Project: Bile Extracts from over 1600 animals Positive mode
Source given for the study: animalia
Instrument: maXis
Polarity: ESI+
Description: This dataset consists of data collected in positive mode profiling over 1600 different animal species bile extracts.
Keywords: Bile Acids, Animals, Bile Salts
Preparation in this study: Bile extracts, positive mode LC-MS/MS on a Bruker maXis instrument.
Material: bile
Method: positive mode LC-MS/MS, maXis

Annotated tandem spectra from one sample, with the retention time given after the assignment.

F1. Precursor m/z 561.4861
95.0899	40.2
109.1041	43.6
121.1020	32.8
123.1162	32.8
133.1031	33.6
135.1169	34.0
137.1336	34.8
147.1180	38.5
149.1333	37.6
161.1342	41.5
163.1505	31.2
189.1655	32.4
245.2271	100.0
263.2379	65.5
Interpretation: Ion formula C36H65O4+; adduct and structure open. Class: Fatty Acyls. (p = 1.00). Retention 437 s.
Peak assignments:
  121.1020 = C9H13+
  123.1162 = C9H15+
  133.1031 = C10H13+
  135.1169 = C10H15+
  137.1336 = C10H17+
  147.1180 = C11H15+
  149.1333 = C11H17+
  161.1342 = C12H17+
  163.1505 = C12H19+
  189.1655 = C14H21+
  245.2271 = C18H29+
  263.2379 = C18H31O+

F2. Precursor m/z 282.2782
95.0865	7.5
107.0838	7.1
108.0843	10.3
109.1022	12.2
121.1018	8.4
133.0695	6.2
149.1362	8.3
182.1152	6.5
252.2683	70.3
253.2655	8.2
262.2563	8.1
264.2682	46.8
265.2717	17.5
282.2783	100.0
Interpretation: Ion formula C18H36NO+; adduct and structure open. (p = 1.00). Retention 324 s.
Peak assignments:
  95.0865 = C7H11+
  109.1022 = C8H13+
  121.1018 = C9H13+
  252.2683 = C17H34N+ (CH2O lost)
  264.2682 = C18H34N+ (H2O lost)
  282.2783 = C18H36NO+ precursor

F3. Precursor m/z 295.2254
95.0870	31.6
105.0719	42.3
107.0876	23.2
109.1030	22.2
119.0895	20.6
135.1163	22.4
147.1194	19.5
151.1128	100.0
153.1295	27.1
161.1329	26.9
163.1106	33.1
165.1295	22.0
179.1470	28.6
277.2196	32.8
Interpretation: Ion formula C18H31O3+; adduct and structure open. (p = 1.00). Retention 373 s.
Peak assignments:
  95.0870 = C7H11+
  105.0719 = C8H9+
  107.0876 = C8H11+
  109.1030 = C8H13+
  135.1163 = C10H15+
  151.1128 = C10H15O+
  153.1295 = C10H17O+
  161.1329 = C12H17+
  163.1106 = C11H15O+
  165.1295 = C11H17O+
  277.2196 = C18H29O2+ (H2O lost)

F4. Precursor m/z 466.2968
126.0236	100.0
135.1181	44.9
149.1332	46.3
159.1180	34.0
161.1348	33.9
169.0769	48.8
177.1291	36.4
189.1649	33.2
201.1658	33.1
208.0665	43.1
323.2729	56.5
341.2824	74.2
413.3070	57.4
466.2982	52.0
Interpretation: Ion formula C26H44NO4S+; adduct and structure open. (p = 1.00). Retention 314 s.
Peak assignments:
  126.0236 = C2H8NO3S+
  135.1181 = C10H15+
  149.1332 = C11H17+
  159.1180 = C12H15+
  177.1291 = C12H17O+
  189.1649 = C14H21+
  208.0665 = C7H14NO4S+
  323.2729 = C24H35+
  341.2824 = C24H37O+
  466.2982 = C26H44NO4S+ precursor

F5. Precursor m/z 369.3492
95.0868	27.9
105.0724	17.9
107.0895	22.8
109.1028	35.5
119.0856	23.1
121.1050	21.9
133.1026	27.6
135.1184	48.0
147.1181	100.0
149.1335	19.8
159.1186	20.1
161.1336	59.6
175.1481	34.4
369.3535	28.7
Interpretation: Ion formula C27H45+; adduct and structure open. Class: Steroids and steroid derivatives. (p = 1.00). Retention 550 s.
Peak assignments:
  95.0868 = C7H11+
  109.1028 = C8H13+
  119.0856 = C9H11+
  133.1026 = C10H13+
  135.1184 = C10H15+
  147.1181 = C11H15+
  149.1335 = C11H17+
  159.1186 = C12H15+
  161.1336 = C12H17+
  175.1481 = C13H19+
  369.3535 = C27H45+ precursor

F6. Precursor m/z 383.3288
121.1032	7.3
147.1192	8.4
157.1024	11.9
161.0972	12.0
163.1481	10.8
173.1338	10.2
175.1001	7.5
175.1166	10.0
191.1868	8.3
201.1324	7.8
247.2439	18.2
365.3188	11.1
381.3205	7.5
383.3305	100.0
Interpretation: Ion formula C27H43O+; adduct and structure open. (p = 0.90). Retention 544 s.
Peak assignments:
  121.1032 = C9H13+
  147.1192 = C11H15+
  157.1024 = C12H13+
  161.0972 = C11H13O+
  163.1481 = C12H19+
  173.1338 = C13H17+
  247.2439 = C18H31+
  365.3188 = C27H41+ (H2O lost)
  383.3305 = C27H43O+ precursor
Ranked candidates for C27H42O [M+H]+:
  CC(C)CCCC(C)C1CCC2C3=CC=C4CC(=O)CCC4(C)C3CCC21C (21%)
  CC(C)CCCC(C)C1CCC2C3=CC=C4CC(O)=CCC4(C)C3CCC21C (10%)
  CC(C)CCCC(C)C1CCC2C3=CCC4=CC(=O)CCC4(C)C3CCC21C (7%)
  none of these (62%)

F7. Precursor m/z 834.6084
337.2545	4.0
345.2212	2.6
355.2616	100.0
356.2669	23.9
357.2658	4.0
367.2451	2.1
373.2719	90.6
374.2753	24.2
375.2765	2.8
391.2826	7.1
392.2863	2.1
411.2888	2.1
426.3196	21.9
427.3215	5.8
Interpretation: Ion formula C48H84NO10+; adduct and structure open. Class: Steroids and steroid derivatives. (p = 0.97). Retention 298 s.
Peak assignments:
  337.2545 = C24H33O+
  355.2616 = C24H35O2+
  373.2719 = C24H37O3+
  391.2826 = C24H39O4+

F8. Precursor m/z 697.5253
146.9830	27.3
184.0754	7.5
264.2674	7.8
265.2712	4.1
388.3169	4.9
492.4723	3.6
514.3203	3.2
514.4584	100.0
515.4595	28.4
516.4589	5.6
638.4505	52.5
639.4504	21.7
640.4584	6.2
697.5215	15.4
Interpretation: C37H75N2NaO6P+; most likely C37H75N2O6P as [M+Na]+. No structure assigned. Class: Sphingolipids. (p = 0.97). Retention 477 s.
Peak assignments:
  388.3169 = C23H43NNaO2+
  638.4505 = C34H66NNaO6P+ (C3H9N lost)
  639.4504 = C33H65N2NaO6P+ (C4H10 lost)
  697.5215 = C37H75N2NaO6P+ precursor

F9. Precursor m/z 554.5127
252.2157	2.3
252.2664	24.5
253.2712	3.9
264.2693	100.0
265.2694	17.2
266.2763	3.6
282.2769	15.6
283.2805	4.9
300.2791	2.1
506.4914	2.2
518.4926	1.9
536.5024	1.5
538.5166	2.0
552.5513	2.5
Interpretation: C34H68NO4+; most likely C34H67NO4 as [M+H]+. No structure assigned. (p = 1.00). Retention 546 s.
Peak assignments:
  264.2693 = C18H34N+
  282.2769 = C18H36NO+

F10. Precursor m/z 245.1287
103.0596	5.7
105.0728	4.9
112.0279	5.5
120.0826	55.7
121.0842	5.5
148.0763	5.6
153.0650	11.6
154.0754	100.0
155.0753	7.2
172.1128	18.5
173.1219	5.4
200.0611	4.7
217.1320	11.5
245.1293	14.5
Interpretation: Ion formula C14H17N2O2+; adduct and structure open. Class: Carboxylic acids and derivatives. (p = 1.00). Retention 179 s.
Peak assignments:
  120.0826 = C8H10N+
  148.0763 = C9H10NO+ (C5H7NO lost)
  153.0650 = C7H9N2O2+ (C7H8 lost)
  172.1128 = C12H14N+ (C2H3NO2 lost)
  217.1320 = C13H17N2O+ (CO lost)
  245.1293 = C14H17N2O2+ precursor

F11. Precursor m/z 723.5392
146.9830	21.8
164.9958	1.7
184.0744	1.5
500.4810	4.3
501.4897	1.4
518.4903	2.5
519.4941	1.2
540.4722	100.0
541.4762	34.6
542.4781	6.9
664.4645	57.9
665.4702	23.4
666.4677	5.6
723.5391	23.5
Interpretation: C39H77N2NaO6P+; most likely C39H77N2O6P as [M+Na]+. No structure assigned. Class: Sphingolipids. (p = 0.99). Retention 483 s.
Peak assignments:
  664.4645 = C36H68NNaO6P+ (C3H9N lost)
  723.5391 = C39H77N2NaO6P+ precursor

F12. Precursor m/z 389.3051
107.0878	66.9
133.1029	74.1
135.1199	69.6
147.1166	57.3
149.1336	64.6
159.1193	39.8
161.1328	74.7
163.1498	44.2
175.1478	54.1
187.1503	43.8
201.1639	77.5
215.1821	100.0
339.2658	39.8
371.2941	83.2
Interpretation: Ion formula C25H41O3+; adduct and structure open. (p = 1.00). Retention 351 s.
Peak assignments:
  107.0878 = C8H11+
  133.1029 = C10H13+
  147.1166 = C11H15+
  149.1336 = C11H17+
  159.1193 = C12H15+
  161.1328 = C12H17+
  163.1498 = C12H19+
  175.1478 = C13H19+
  187.1503 = C14H19+
  201.1639 = C15H21+
  215.1821 = C16H23+
  339.2658 = C24H35O+ (CH6O2 lost)
  371.2941 = C25H39O2+ (H2O lost)
Ranked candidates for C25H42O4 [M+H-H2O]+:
  Methyl Deoxycholate, COC(=O)CCC(C)C1CCC2C3CCC4CC(O)CCC4(C)C3CC(O)C12C (23%)
  COC1CCC2(C)C(CCC3C2CC(O)C2(C)C(C(C)CCC(=O)O)CCC32)C1 (3%)
  none of these (74%)

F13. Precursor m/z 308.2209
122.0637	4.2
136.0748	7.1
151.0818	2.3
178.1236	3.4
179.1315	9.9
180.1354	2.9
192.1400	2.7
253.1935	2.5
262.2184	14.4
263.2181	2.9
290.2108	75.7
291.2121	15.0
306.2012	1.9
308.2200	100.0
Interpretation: C18H30NO3+; most likely C18H29NO3 as [M+H]+. No structure assigned. (p = 0.94). Retention 259 s.
Peak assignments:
  136.0748 = C8H10NO+
  178.1236 = C11H16NO+
  262.2184 = C17H28NO+ (CH2O2 lost)
  290.2108 = C18H28NO2+ (H2O lost)
  308.2200 = C18H30NO3+ precursor
Ranked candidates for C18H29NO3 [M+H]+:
  1-hydroxy-12-(5-hydroxy-6-methylpyridin-2-yl)dodecan-6-one, Cc1nc(CCCCCCC(=O)CCCCCO)ccc1O (6%)
  12-(4-hydroxyanilino)dodecanoic acid, O=C(O)CCCCCCCCCCCNc1ccc(O)cc1 (4%)
  O=C(O)CC1(CN2CC3(CCCCC3)CC2=O)CCCCC1 (3%)
  none of these (87%)

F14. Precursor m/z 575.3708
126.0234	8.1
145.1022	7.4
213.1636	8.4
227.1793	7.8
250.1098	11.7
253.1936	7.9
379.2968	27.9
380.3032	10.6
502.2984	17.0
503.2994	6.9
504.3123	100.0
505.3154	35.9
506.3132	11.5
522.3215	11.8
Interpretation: C29H55N2O7S+; most likely C29H51NO7S as [M+NH4]+. No structure assigned. Class: Steroids and steroid derivatives. (p = 0.97). Retention 296 s.
Peak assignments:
  126.0234 = C2H8NO3S+
  145.1022 = C11H13+
  213.1636 = C16H21+
  227.1793 = C17H23+
  504.3123 = C29H46NO4S+ (H9NO3 lost)
  506.3132 = C25H48NO7S+ (C4H7N lost)
  522.3215 = C29H48NO5S+ (2 H2O + NH3 lost)
Ranked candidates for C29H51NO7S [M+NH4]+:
  CC(CCCC(C)C1CCC2C3C(O)CC4CC(O)CCC4(C)C3CC(O)C12C)C(=O)NCCS(=O)(=O)O (47%)
  none of these (53%)

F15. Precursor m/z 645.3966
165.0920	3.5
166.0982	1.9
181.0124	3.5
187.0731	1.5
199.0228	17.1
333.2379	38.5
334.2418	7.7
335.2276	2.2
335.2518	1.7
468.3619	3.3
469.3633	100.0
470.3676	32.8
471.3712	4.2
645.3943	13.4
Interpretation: C35H58NaO9+; most likely C35H58O9 as [M+Na]+. No structure assigned. (p = 0.94). Retention 410 s.
Peak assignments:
  333.2379 = C19H34NaO3+
  469.3633 = C29H50NaO3+
  645.3943 = C35H58NaO9+ precursor

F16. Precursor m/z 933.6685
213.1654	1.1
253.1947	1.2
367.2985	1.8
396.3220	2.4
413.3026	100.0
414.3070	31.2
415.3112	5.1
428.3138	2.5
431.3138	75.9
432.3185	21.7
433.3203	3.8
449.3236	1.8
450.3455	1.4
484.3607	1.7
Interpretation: Ion formula C54H93O12+; adduct and structure open. Class: Steroids and steroid derivatives. (p = 0.99). Retention 313 s.
Peak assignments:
  413.3026 = C27H41O3+
  431.3138 = C27H43O4+
Ranked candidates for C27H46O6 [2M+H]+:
  CC(CCC(O)C(C)C(=O)O)C1CCC2C3C(O)CC4CC(O)CCC4(C)C3CC(O)C12C (30%)
  CC(CCCC(C)(O)C(=O)O)C1CCC2C3C(O)CC4CC(O)CCC4(C)C3CC(O)C12C (8%)
  CC(CCCC(CO)C(=O)O)C1CCC2C3C(O)CC4CC(O)CCC4(C)C3CC(O)C12C (6%)
  CC(CCCC(C)C1C(O)CC2C3C(O)CC4CC(O)CCC4(C)C3CC(O)C21C)C(=O)O (4%)
  none of these (52%)
